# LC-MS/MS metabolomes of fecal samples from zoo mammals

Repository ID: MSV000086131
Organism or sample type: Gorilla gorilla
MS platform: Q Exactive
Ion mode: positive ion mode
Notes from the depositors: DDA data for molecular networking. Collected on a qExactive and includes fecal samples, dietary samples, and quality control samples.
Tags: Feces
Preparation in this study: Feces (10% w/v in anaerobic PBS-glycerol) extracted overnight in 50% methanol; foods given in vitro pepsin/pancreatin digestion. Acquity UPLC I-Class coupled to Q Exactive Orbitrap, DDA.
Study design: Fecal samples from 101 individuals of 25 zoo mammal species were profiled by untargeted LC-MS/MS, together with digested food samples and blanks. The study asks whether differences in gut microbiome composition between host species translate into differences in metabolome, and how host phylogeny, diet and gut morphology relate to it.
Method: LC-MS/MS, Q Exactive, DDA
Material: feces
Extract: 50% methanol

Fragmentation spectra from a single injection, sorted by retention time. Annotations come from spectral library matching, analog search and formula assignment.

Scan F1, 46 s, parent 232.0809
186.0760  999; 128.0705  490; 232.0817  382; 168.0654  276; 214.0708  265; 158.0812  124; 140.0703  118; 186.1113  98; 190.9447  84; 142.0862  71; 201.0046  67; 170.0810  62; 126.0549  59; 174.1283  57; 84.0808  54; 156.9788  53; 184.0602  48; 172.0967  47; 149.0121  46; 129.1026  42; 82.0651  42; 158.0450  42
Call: Ion C9H14NO6+, likely [M+H]+ of C9H13NO6; structure open. (p = 0.86)

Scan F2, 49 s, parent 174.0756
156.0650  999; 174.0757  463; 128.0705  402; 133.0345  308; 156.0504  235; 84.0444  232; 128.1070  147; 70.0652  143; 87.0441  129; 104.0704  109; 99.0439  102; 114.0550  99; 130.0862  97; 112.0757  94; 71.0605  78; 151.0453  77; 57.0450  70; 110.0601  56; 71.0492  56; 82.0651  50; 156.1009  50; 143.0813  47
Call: Ion formula C7H12NO4+; adduct and structure open. (p = 1.00)

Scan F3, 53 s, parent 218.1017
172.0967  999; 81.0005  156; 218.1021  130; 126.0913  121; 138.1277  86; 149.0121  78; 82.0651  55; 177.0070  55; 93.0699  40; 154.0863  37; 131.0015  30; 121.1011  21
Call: Fragments: 172.0967 C8H14NO3+, 126.0913 C7H12NO+, 93.0699 C7H9+, 82.0651 C5H8N+. Ion C9H16NO5+, likely [M+H]+ of C9H15NO5; structure open. Likely class: Carboxylic acids and derivatives. (p = 0.96)

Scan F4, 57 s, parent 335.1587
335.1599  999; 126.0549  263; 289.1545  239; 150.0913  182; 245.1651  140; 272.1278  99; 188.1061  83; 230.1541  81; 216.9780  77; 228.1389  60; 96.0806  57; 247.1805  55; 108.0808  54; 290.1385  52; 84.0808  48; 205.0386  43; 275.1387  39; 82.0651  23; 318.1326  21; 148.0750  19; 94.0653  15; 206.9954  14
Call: Fragments: 289.1545 C16H21N2O3+, 245.1651 C15H21N2O+, 150.0913 C9H12NO+, 126.0549 C6H8NO2+. Ion C17H23N2O5+, likely [M+H]+ of C17H22N2O5; structure open. (p = 0.82)

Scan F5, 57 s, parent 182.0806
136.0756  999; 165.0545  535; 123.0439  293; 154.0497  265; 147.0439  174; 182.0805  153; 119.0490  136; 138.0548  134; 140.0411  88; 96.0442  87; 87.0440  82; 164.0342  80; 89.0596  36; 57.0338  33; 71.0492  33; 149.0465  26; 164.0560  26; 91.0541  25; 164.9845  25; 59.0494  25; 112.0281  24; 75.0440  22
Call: Fragment formulas: 165.0545 C9H9O3+, 147.0439 C9H7O2+, 136.0756 C8H10NO+, 123.0439 C7H7O2+. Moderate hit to Tyrosine, OC(=O)C(N)Cc1ccc(O)cc1; C9H11NO3 as [M+H]+. The formula is firmer than the structure. Belongs to Carboxylic acids and derivatives.

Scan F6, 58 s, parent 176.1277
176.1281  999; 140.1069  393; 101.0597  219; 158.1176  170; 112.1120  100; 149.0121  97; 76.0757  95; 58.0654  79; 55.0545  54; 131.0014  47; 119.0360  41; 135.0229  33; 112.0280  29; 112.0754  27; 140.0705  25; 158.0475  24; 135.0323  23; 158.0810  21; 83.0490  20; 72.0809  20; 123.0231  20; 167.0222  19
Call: Ion C8H18NO3+, likely [M+H]+ of C8H17NO3; structure open. (p = 0.96).
Possible structures for C8H17NO3 [M+H]+ (probability): 5-(2-hydroxypropylamino)pentanoic acid, CC(O)CNCCCCC(=O)O, p=62%; not listed, p=38%

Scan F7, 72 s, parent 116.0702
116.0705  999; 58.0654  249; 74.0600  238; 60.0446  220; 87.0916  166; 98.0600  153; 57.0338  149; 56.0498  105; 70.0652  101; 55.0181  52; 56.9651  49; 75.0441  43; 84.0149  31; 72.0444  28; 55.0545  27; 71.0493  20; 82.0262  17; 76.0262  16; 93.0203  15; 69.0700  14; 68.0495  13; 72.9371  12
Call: Ion formula C5H10NO2+; adduct and structure open. (p = 1.00)

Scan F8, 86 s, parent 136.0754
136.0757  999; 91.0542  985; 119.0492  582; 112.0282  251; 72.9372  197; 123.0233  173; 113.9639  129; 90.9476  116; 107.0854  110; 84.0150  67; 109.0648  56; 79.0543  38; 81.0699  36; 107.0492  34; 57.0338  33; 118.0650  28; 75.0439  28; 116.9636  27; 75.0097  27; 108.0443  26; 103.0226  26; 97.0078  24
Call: Ion formula C8H10NO+; adduct and structure open. Possibly formed in the source. (p = 1.00)

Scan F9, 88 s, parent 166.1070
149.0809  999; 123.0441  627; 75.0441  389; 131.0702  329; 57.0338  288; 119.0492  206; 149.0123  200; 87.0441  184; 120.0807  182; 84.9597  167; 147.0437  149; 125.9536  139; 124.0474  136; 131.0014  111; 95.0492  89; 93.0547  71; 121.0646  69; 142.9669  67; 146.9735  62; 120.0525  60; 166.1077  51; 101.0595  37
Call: Ion C6H16NO4+, likely [M+NH4]+ of C6H12O4; structure open. (p = 0.95).
Possible structures for C6H12O4 [M+NH4]+ (probability): Glycerol 1-propanoate, CCC(=O)OCC(O)CO, p=12%; 3-(oxiran-2-ylmethoxy)propane-1,2-diol, OCC(O)COCC1CO1, p=11%; 2-(2-hydroxyethyl)-1,3-dioxan-5-ol, OCCC1OCC(O)CO1, p=7%; [5-(hydroxymethyl)-1,4-dioxan-2-yl]methanol, OCC1COC(CO)CO1, p=5%; not listed, p=65%

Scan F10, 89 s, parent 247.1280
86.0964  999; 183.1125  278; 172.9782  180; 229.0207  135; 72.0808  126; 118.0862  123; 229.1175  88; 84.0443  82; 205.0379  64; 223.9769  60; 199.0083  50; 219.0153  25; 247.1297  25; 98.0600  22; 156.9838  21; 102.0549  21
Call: Ion C10H19N2O5+, likely [M+H]+ of C10H18N2O5; structure open. Likely class: Carboxylic acids and derivatives. (p = 0.96).
Possible structures for C10H18N2O5 [M+H]+ (probability): Ile-Asp, CCC(C)C(N)C(=O)NC(CC(=O)O)C(=O)O, p=14%; Leu-Asp, CC(C)CC(N)C(=O)NC(CC(=O)O)C(=O)O, p=12%; Asp-Ile, CCC(C)C(NC(=O)C(N)CC(=O)O)C(=O)O, p=3%; not listed, p=71%

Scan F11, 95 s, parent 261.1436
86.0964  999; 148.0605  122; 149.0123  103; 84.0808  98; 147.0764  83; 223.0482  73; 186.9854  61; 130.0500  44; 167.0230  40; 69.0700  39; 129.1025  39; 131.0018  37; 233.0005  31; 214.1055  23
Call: Marker ions: 86.0964 leucine/isoleucine immonium. [M+H]+ of C11H20N2O5. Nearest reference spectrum Leu-Glu, CC(C)CC(N)C(=O)NC(CCC(=O)O)C(=O)O; the fit is partial, so an isomer is as likely.

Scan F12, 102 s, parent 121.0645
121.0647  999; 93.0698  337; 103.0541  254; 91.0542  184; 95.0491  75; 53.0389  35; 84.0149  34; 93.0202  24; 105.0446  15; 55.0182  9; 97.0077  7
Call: Ion formula C8H9O+; adduct and structure open. (p = 1.00)

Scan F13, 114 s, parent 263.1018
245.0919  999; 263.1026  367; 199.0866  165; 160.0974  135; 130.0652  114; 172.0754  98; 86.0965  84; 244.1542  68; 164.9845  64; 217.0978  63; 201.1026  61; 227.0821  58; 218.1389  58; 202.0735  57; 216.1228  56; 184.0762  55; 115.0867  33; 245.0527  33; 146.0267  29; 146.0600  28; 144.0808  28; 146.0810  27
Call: Ion C13H15N2O4+, likely [M+H]+ of C13H14N2O4; structure open. (p = 0.93).
Possible structures for C13H14N2O4 [M+H]+ (probability): O=C(O)C1Cc2c([nH]c3ccccc23)C(C(O)O)N1, p=21%; not listed, p=79%

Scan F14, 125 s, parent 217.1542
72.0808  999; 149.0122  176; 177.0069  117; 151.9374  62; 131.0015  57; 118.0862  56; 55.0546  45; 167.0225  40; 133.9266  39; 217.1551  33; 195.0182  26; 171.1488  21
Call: Ion C10H21N2O3+, likely [M+H]+ of C10H20N2O3; structure open. Likely class: Carboxylic acids and derivatives. (p = 0.99)

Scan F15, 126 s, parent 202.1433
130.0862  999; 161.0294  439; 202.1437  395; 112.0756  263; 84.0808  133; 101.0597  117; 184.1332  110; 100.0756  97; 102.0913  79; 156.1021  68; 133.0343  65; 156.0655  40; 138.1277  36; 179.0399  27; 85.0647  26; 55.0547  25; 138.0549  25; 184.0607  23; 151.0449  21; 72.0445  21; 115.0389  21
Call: Assigned ions: 184.1332 C10H18NO2+, 130.0862 C6H12NO2+, 112.0756 C6H10NO+, 101.0597 C5H9O2+, 100.0756 C5H10NO+, 84.0808 C5H10N+. Ion formula C10H20NO3+; adduct and structure open. (p = 1.00)

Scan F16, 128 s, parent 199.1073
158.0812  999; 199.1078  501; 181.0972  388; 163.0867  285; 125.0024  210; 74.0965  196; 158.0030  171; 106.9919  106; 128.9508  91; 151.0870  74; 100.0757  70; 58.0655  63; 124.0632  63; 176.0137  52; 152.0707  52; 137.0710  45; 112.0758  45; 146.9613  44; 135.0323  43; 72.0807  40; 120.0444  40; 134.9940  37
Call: Tentative composition C9H15N2O3+. (p = 0.77)

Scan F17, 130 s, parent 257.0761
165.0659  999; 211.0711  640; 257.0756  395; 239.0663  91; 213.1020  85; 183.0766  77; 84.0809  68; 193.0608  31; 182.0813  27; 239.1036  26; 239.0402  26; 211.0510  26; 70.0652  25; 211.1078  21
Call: Ion C10H13N2O6+, likely [M+H]+ of C10H12N2O6; structure open. (p = 0.90)

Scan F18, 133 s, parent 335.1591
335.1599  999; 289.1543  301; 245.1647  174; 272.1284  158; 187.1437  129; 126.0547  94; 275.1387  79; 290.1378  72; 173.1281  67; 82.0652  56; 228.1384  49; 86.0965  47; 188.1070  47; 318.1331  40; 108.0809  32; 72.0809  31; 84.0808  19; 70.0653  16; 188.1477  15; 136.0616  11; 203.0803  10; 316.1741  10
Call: Ion C17H23N2O5+, likely [M+H]+ of C17H22N2O5; structure open. (p = 0.82)

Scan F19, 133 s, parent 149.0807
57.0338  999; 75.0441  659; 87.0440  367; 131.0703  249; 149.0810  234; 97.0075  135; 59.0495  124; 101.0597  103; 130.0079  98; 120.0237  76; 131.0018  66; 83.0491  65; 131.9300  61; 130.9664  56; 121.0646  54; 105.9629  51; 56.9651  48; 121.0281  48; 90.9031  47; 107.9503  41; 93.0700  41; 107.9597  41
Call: Ion formula C6H13O4+; adduct and structure open. (p = 0.99)

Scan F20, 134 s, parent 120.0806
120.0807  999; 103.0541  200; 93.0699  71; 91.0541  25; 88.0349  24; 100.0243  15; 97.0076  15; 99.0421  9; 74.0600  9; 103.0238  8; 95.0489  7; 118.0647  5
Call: Fragments: 103.0541 C8H7+, 93.0699 C7H9+, 91.0541 C7H7+. Ion formula C8H10N+; adduct and structure open. (p = 1.00)

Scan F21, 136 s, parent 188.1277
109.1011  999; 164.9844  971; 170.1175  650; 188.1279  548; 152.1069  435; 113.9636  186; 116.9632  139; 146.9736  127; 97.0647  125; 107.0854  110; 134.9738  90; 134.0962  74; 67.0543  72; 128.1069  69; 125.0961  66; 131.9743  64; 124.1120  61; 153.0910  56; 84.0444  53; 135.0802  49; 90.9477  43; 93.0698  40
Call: Ion formula C9H18NO3+; adduct and structure open. (p = 0.90).
Possible structures for C9H17NO3 [M+H]+ (probability): 8-amino-7-oxononanoic acid, CC(N)C(=O)CCCCCC(=O)O, p=15%; not listed, p=85%

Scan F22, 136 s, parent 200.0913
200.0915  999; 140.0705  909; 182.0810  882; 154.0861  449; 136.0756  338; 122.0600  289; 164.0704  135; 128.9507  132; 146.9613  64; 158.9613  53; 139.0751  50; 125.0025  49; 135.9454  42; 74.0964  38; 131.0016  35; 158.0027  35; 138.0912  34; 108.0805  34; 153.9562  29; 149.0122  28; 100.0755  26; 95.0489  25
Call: Ion formula C9H14NO4+; adduct and structure open. (p = 0.96)

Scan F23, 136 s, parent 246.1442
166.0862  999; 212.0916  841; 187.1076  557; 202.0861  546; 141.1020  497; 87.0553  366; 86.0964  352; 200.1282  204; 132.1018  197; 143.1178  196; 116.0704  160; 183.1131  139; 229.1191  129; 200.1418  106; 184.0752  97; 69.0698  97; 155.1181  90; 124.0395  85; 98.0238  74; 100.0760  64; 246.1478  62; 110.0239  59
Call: Ion C10H20N3O4+, likely [M+H]+ of C10H19N3O4; structure open. (p = 0.96).
Possible structures for C10H19N3O4 [M+H]+ (probability): Asparaginyl-Isoleucine, CCC(C)C(NC(=O)C(N)CC(N)=O)C(=O)O, p=11%; Asn-Leu, CC(C)CC(NC(=O)C(N)CC(N)=O)C(=O)O, p=5%; not listed, p=84%

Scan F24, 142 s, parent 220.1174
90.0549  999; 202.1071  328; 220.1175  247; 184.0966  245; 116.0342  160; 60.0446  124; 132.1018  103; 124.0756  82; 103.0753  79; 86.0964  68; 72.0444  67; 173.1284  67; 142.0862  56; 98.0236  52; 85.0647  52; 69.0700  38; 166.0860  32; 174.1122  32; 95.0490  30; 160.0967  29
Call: [M+H]+, C9H17NO5, CC(C)(CO)C(O)C(=O)NCCC(=O)O, pantothenic acid [level 2]. (Organic oxygen compounds / Organooxygen compounds)

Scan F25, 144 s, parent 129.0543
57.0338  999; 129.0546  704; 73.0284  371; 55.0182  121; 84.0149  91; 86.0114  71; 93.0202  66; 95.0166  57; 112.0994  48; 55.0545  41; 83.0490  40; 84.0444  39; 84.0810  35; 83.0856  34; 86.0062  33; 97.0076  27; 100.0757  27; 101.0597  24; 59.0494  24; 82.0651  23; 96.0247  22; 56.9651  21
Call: Ion formula C6H9O3+; adduct and structure open. (p = 0.99)
